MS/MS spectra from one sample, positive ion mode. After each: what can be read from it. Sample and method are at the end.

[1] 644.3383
large [10-100%]: 83.051, 95.050 [C6H7O+], 161.096 [C11H13O+], 267.173 [C19H23O+], 277.156 [C20H21O+], 295.167 [C20H23O2+], 313.178 [C20H25O3+], 527.262 [C30H39O8+], 528.265, 567.295 [C33H43O8+], 568.299
small [0-10%]: 239.143 [C17H19O+], 249.162 [C19H21+], 296.170
Annotation: C35H50NO10+; most likely C35H46O10 as [M+NH4]+. No structure assigned. Retention time: 6.9 min.

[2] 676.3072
large [10-100%]: 105.034 [C7H5O+], 161.095 [C11H13O+], 267.172 [C19H23O+], 277.158 [C20H21O+], 295.167 [C20H23O2+], 313.179 [C20H25O3+], 537.247 [C31H37O8+], 538.250, 599.263 [C36H39O8+], 600.267
small [0-10%]: 239.141 [C17H19O+], 285.183 [C19H25O2+], 296.173, 355.188 [C22H27O4+]
Annotation: C38H46NO10+; most likely C38H42O10 as [M+NH4]+. No structure assigned. Retention time: 7.0 min.

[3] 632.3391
large [10-100%]: 83.051, 161.095 [C11H13O+], 239.141 [C17H19O+], 267.172 [C19H23O+], 277.157 [C20H21O+], 285.184 [C19H25O2+], 295.167 [C20H23O2+], 296.171, 313.178 [C20H25O3+], 355.188 [C22H27O4+], 515.263 [C29H39O8+], 516.266, 555.294 [C32H43O8+], 556.294 [C31H42NO8+]
Annotation: The ion is C34H50NO10+. Class: Prenol lipids. Retention time: 7.0 min.

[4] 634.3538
large [10-100%]: 83.051 [C5H7O+], 161.096 [C11H13O+], 249.160 [C19H21+], 267.173 [C19H23O+], 277.157 [C20H21O+], 285.182 [C19H25O2+], 295.167 [C20H23O2+], 296.171, 313.178 [C20H25O3+], 355.187 [C22H27O4+], 515.263 [C29H39O8+], 516.266, 555.290 [C32H43O8+], 557.310 [C32H45O8+]
Annotation: C34H52NO10+; most likely C34H48O10 as [M+NH4]+. No structure assigned. Class: Prenol lipids. Retention time: 7.2 min.

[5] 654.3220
large [10-100%]: 83.051, 105.034 [C7H5O+], 161.092, 239.144 [C17H19O+], 249.163 [C19H21+], 267.171 [C19H23O+], 277.156 [C20H21O+], 285.183 [C19H25O2+], 295.167 [C20H23O2+], 313.180 [C20H25O3+], 537.248 [C31H37O8+], 538.248 [C30H36NO8+], 577.279 [C34H41O8+], 578.282
Annotation: C36H48NO10+; most likely C36H44O10 as [M+NH4]+. No structure assigned. Retention time: 7.2 min.

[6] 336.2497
large [10-100%]: 224.127 [C12H18NO3+], 336.252 [precursor]
small [0-10%]: 225.130
Annotation: The ion is C20H34NO3+. Retention time: 7.4 min.

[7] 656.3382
large [10-100%]: 105.034 [C7H5O+], 119.049 [C8H7O+], 161.095 [C11H13O+], 267.173 [C19H23O+], 277.155 [C20H21O+], 285.183 [C19H25O2+], 295.168 [C20H23O2+], 296.171, 313.177 [C20H25O3+], 314.181, 537.246 [C31H37O8+], 538.252 [C34H36NO5+], 579.296 [C34H43O8+], 580.301
Annotation: The ion is C36H50NO10+. Class: Prenol lipids. Retention time: 7.4 min.

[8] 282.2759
large [10-100%]: 97.102 [C7H13+], 114.091 [C6H12NO+], 149.133 [C11H17+], 247.243 [C18H31+], 265.251 [C18H33O+], 282.279 [precursor]
small [0-10%]: 83.087 [C6H11+], 95.086 [C7H11+], 100.077 [C5H10NO+], 111.117 [C8H15+], 128.106 [C7H14NO+], 135.117 [C10H15+], 139.113 [C9H15O+], 142.121 [C8H16NO+]
Annotation: C18H36NO+; most likely C18H35NO as [M+H]+. No structure assigned. Class: Fatty Acyls. Retention time: 7.4 min.

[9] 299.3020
large [10-100%]: 247.242, 265.251, 282.278 [C18H36NO+], 283.283
small [0-10%]: 95.086 [C7H11+], 97.102 [C7H13+], 111.116 [C8H15+], 114.091 [C6H12NO+], 128.106 [C7H14NO+], 135.116 [C10H15+], 142.122 [C8H16NO+], 149.132 [C11H17+], 156.138 [C9H18NO+], 266.253
Annotation: The ion is C18H39N2O+. Retention time: 7.5 min.

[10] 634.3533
large [10-100%]: 161.094 [C11H13O+], 267.169, 277.155 [C20H21O+], 285.181 [C19H25O2+], 295.169 [C20H23O2+], 296.172, 313.176 [C20H25O3+], 314.181, 355.187 [C22H27O4+], 373.197 [C22H29O5+], 529.276 [C30H41O8+], 530.281, 557.309 [C32H45O8+], 558.323 [C28H48NO10+]
Annotation: The ion is C34H52NO10+. Class: Prenol lipids. Retention time: 7.6 min.

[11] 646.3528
large [10-100%]: 83.051 [C5H7O+], 109.065 [C7H9O+], 161.095 [C11H13O+], 225.126 [C16H17O+], 267.173 [C19H23O+], 277.155, 285.182 [C19H25O2+], 295.167 [C20H23O2+], 313.178 [C20H25O3+], 355.190 [C22H27O4+], 529.278 [C30H41O8+], 530.285 [C33H40NO5+], 569.310 [C33H45O8+], 570.313
Annotation: The ion is C35H52NO10+. Class: Prenol lipids. Retention time: 7.6 min.

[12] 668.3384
large [10-100%]: 83.050 [C5H7O+], 119.049 [C8H7O+], 267.173, 295.166, 313.179, 355.189, 551.260, 552.264, 591.294, 592.299
small [0-10%]: 120.053, 229.154 [C14H22NaO+], 277.156, 285.181
Annotation: The ion is C35H51NNaO10+. This ion alone may not settle the call. Retention time: 7.7 min.

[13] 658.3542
large [10-100%]: 81.072, 83.051, 109.065 [C7H9O+], 267.173 [C19H23O+], 295.168 [C20H23O2+], 313.179 [C20H25O3+], 541.280 [C31H41O8+], 542.282, 581.310 [C34H45O8+], 582.317
small [0-10%]: 161.095 [C11H13O+], 277.157 [C20H21O+], 285.184 [C19H25O2+], 355.189 [C22H27O4+]
Annotation: C36H52NO10+; most likely C36H48O10 as [M+NH4]+. No structure assigned. Retention time: 8.0 min.

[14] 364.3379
large [10-100%]: 89.061, 133.085, 151.096 [C6H15O4+], 347.316 [C20H43O4+], 348.317
small [0-10%]: 71.088, 85.103, 107.070 [C4H11O3+], 111.115, 113.132 [C8H17+], 152.100, 197.226, 285.279, 347.392
Annotation: C20H46NO4+; most likely C20H42O4 as [M+NH4]+. No structure assigned. Class: Organooxygen compounds. Retention time: 8.1 min.
Structure candidates for C20H42O4 [M+NH4]+, most likely first: 2-[2-(2-tetradecoxyethoxy)ethoxy]ethanol, CCCCCCCCCCCCCCOCCOCCOCCO, p=0.47; none of these, p=0.53

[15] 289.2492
large [10-100%]: 107.087 [C8H11+], 121.101 [C9H13+], 133.106, 135.117 [C10H15+], 163.149 [C12H19+], 177.163 [C13H21+], 189.161, 201.163 [C15H21+], 215.175, 217.197 [C16H25+], 229.191, 271.242 [C20H31+], 272.252, 289.253 [precursor]
Annotation: The ion is C20H33O+. Retention time: 8.3 min.

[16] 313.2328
large [10-100%]: 99.045 [C5H7O2+], 127.039 [C6H7O3+], 183.101 [C10H15O3+]
small [0-10%]: 81.039, 128.042, 145.049, 151.012, 168.036, 201.110 [C10H17O4+], 271.163, 272.171, 297.263
Annotation: C18H33O4+; most likely C18H32O4 as [M+H]+. No structure assigned. Class: Fatty Acyls. Retention time: 8.4 min.

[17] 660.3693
large [10-100%]: 83.052, 109.065 [C7H9O+], 161.098, 267.175 [C19H23O+], 285.184 [C19H25O2+], 295.168 [C20H23O2+], 313.180 [C20H25O3+], 314.182, 355.188 [C22H27O4+], 541.281 [C31H41O8+], 543.293 [C31H43O8+], 544.296, 583.327 [C34H47O8+], 584.329
Annotation: C36H54NO10+; most likely C36H50O10 as [M+NH4]+. No structure assigned. Class: Prenol lipids. Retention time: 8.5 min.

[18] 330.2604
large [10-100%]: 99.045 [C5H7O2+], 127.039 [C6H7O3+], 183.101, 201.112 [C10H17O4+]
small [0-10%]: 113.133, 128.042, 145.049, 184.104, 202.115, 313.237 [C18H33O4+]
Annotation: C18H36NO4+; most likely C18H32O4 as [M+NH4]+. No structure assigned. Retention time: 8.5 min.

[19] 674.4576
large [10-100%]: 267.121 [C14H19O5+], 323.184 [C18H27O5+], 324.186, 415.172, 433.185 [C23H29O8+], 471.239, 489.247 [C27H37O8+], 490.250, 527.299, 545.310 [C31H45O8+], 546.313, 601.373 [C35H53O8+]
small [0-10%]: 434.187, 528.302
Annotation: C39H64NO8+; most likely C39H60O8 as [M+NH4]+. No structure assigned. Class: Benzene and substituted derivatives. Retention time: 8.8 min.
Structure candidates for C39H60O8 [M+NH4]+, most likely first: CC(C)(C)c1cc(CCC(=O)OCC(CO)(CO)COC(=O)CCc2cc(C(C)(C)C)c(O)c(C(C)(C)C)c2)cc(C(C)(C)C)c1O, p=0.54; none of these, p=0.46

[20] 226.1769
large [10-100%]: 81.073, 93.069 [C7H9+], 95.085 [C7H11+], 107.086 [C8H11+], 111.082, 131.085 [C10H11+], 149.131 [C11H17+], 163.146 [C12H19+], 173.131 [C13H17+], 191.141 [C13H19O+], 192.146, 208.168 [C13H22NO+], 209.153 [C13H21O2+], 226.178 [precursor]
Annotation: The ion is C13H24NO2+. Retention time: 9.0 min.

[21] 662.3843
large [10-100%]: 161.094 [C11H13O+], 249.164 [C19H21+], 267.173 [C19H23O+], 277.156 [C20H21O+], 285.184 [C19H25O2+], 295.167 [C20H23O2+], 313.179 [C20H25O3+], 314.181, 331.188 [C20H27O4+], 373.199 [C22H29O5+], 557.310 [C32H45O8+], 558.309 [C31H44NO8+], 585.340 [C34H49O8+], 586.346
Annotation: The ion is C36H56NO10+. Class: Prenol lipids. Retention time: 9.4 min.

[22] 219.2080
large [10-100%]: 95.087 [C7H11+], 107.086 [C8H11+], 109.103 [C8H13+], 121.102 [C9H13+], 123.117 [C9H15+], 135.117 [C10H15+], 137.131 [C10H17+], 149.132 [C11H17+], 163.146 [C12H19+], 177.163 [C13H21+], 219.209 [precursor]
small [0-10%]: 81.070 [C6H9+], 93.070 [C7H9+], 97.103 [C7H13+]
Annotation: The ion is C16H27+. Retention time: 9.9 min.

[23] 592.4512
large [10-100%]: 161.133 [C12H17+], 257.226 [C19H29+], 297.256 [C22H33+], 395.366 [C29H47+], 396.370
small [0-10%]: 135.115 [C10H15+], 147.115 [C11H15+], 149.131 [C11H17+], 175.147 [C13H19+], 203.178 [C15H23+], 255.208 [C19H27+], 283.241 [C21H31+], 298.257, 397.375
Annotation: [M+NH4]+ of C35H58O6: Stigmasterol glucoside, CCC(C=CC(C)C1CCC2C3CC=C4CC(OC5OC(CO)C(O)C(O)C5O)CCC4(C)C3CCC12C)C(C)C, or an isomer much like it. Retention time: 10.1 min.
Structure candidates for C35H58O6 [M+NH4]+, most likely first: Stigmasterol glucoside, CCC(C=CC(C)C1CCC2C3CC=C4CC(OC5OC(CO)C(O)C(O)C5O)CCC4(C)C3CCC12C)C(C)C, p=0.42; none of these, p=0.58

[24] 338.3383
large [10-100%]: 303.302 [C22H39+], 321.314 [C22H41O+], 338.340 [precursor]
small [0-10%]: 83.088, 97.102 [C7H13+], 100.077 [C5H10NO+], 111.117 [C8H15+], 114.091 [C6H12NO+], 121.101 [C9H13+], 135.117 [C10H15+], 184.168 [C11H22NO+], 282.280 [C18H36NO+], 304.306, 322.319
Annotation: C22H44NO+; most likely C22H43NO as [M+H]+. No structure assigned. Class: Fatty Acyls. Retention time: 12.0 min.

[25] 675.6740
large [10-100%]: 321.315 [C22H41O+], 338.345 [C22H44NO+], 339.345
small [0-10%]: 97.102, 303.304 [C22H39+], 322.318, 340.347
Annotation: The ion is C44H87N2O2+. Class: Fatty Acyls. Retention time: 12.1 min.

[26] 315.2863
large [10-100%]: 71.088, 73.032, 91.040 [C3H7O3+], 113.132 [C8H17+]
small [0-10%]: 72.095, 92.044, 123.082, 185.157, 203.161, 256.261
Annotation: C19H39O3+; most likely C19H38O3 as [M+H]+. No structure assigned. Class: Fatty Acyls. Retention time: 12.1 min.
Structure candidates for C19H38O3 [M+H]+, most likely first: 2-ethylhexyl 3-(2-ethylhexoxy)propanoate, CCCCC(CC)COCCC(=O)OCC(CC)CCCC, p=0.10; none of these, p=0.90

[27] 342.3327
large [10-100%]: 143.107 [C8H15O2+], 157.119, 163.148 [C12H19+], 167.143 [C11H19O+], 185.152 [C11H21O2+], 213.179, 227.200 [C14H27O2+], 241.215 [C15H29O2+], 255.230 [C16H31O2+], 269.244 [C17H33O2+], 284.295 [C18H38NO+], 289.288 [C21H37+], 307.299 [C21H39O+], 325.310 [C21H41O2+]
Annotation: The ion is C21H44NO2+. Retention time: 12.3 min.

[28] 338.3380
large [10-100%]: 97.102 [C7H13+], 303.300 [C22H39+], 321.315 [C22H41O+], 338.340 [precursor]
small [0-10%]: 83.086 [C6H11+], 95.087 [C7H11+], 111.118 [C8H15+], 114.091 [C6H12NO+], 128.105, 135.114, 142.123 [C8H16NO+], 149.132 [C11H17+], 156.136 [C9H18NO+], 226.217 [C14H28NO+]
Annotation: C22H44NO+; most likely C22H43NO as [M+H]+. No structure assigned. Class: Fatty Acyls. Retention time: 12.4 min.

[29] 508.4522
large [10-100%]: 89.060, 133.085, 239.148 [C10H23O6+], 491.431 [C28H59O6+], 492.434, 508.455 [precursor]
small [0-10%]: 85.103, 111.116, 151.096 [C6H15O4+], 177.110, 240.152, 341.340, 491.502, 493.439
Annotation: C28H62NO6+; most likely C28H58O6 as [M+NH4]+. No structure assigned. Class: Organooxygen compounds. Retention time: 12.8 min.
Structure candidates for C28H58O6 [M+NH4]+, most likely first: 2-[2-[2-[2-(2-octadecoxyethoxy)ethoxy]ethoxy]ethoxy]ethanol, CCCCCCCCCCCCCCCCCCOCCOCCOCCOCCOCCO, p=0.44; none of these, p=0.56

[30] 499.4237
large [10-100%]: 149.141, 153.128 [C10H17O+], 191.180 [C14H23+], 203.182, 217.195 [C16H25+], 319.294, 363.325 [C24H43O2+], 407.366, 423.360 [C30H47O+], 437.279, 439.336, 441.375 [C30H49O2+], 497.367, 499.425 [precursor]
Annotation: The ion is C32H55N2O2+. This ion alone may not settle the call. Retention time: 13.0 min.

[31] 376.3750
large [10-100%]: 89.061, 107.071 [C4H11O3+], 359.351 [C22H47O3+], 360.353
small [0-10%]: 71.089, 85.104, 90.065, 97.102 [C7H13+], 99.118 [C7H15+], 108.073, 113.134, 127.151, 155.179
Annotation: C22H50NO3+; most likely C22H46O3 as [M+NH4]+. No structure assigned. Retention time: 13.0 min.
Structure candidates for C22H46O3 [M+NH4]+, most likely first: 2-(2-octadecoxyethoxy)ethanol, CCCCCCCCCCCCCCCCCCOCCOCCO, p=0.43; 2-[2-(16-methylheptadecoxy)ethoxy]ethanol, CC(C)CCCCCCCCCCCCCCCOCCOCCO, p=0.03; none of these, p=0.54

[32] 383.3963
large [10-100%]: 349.345, 366.373 [C24H48NO+], 367.374
small [0-10%]: 83.087, 97.102 [C7H13+], 111.116, 121.102, 128.107, 156.137, 268.263, 296.291, 331.335, 350.346, 368.375
Annotation: The ion is C24H51N2O+. Retention time: 14.1 min.

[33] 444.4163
large [10-100%]: 81.072, 95.086 [C7H11+], 109.102 [C8H13+], 121.101 [C9H13+], 123.116 [C9H15+], 135.117 [C10H15+], 137.131 [C10H17+], 149.131 [C11H17+], 151.150 [C11H19+], 177.163 [C13H21+], 191.177 [C14H23+], 205.194 [C15H25+], 217.196 [C16H25+], 427.389 [C30H51O+]
Annotation: The ion is C30H54NO+. Class: Prenol lipids. Retention time: 15.0 min.
Structure candidates, most likely first: 2,3-Oxidosqualene, CC(C)=CCCC(C)=CCCC(C)=CCCC=C(C)CCC=C(C)CCC1OC1(C)C as [M+NH4]+, p=0.26; CC(C)=CCCC(C)(O)C1CCC2(C)C1CCC1C3(C)CCC(N)C(C)(C)C3CCC12C as [M+H]+, p=0.04; none of these, p=0.70

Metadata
Source given for the study: eudicotyledons
Mass spectrometer: Maxis II q-TOF
Preparation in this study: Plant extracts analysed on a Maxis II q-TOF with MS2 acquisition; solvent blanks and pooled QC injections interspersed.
Sample metadata: material: stem
Project: Various plant parts
Repository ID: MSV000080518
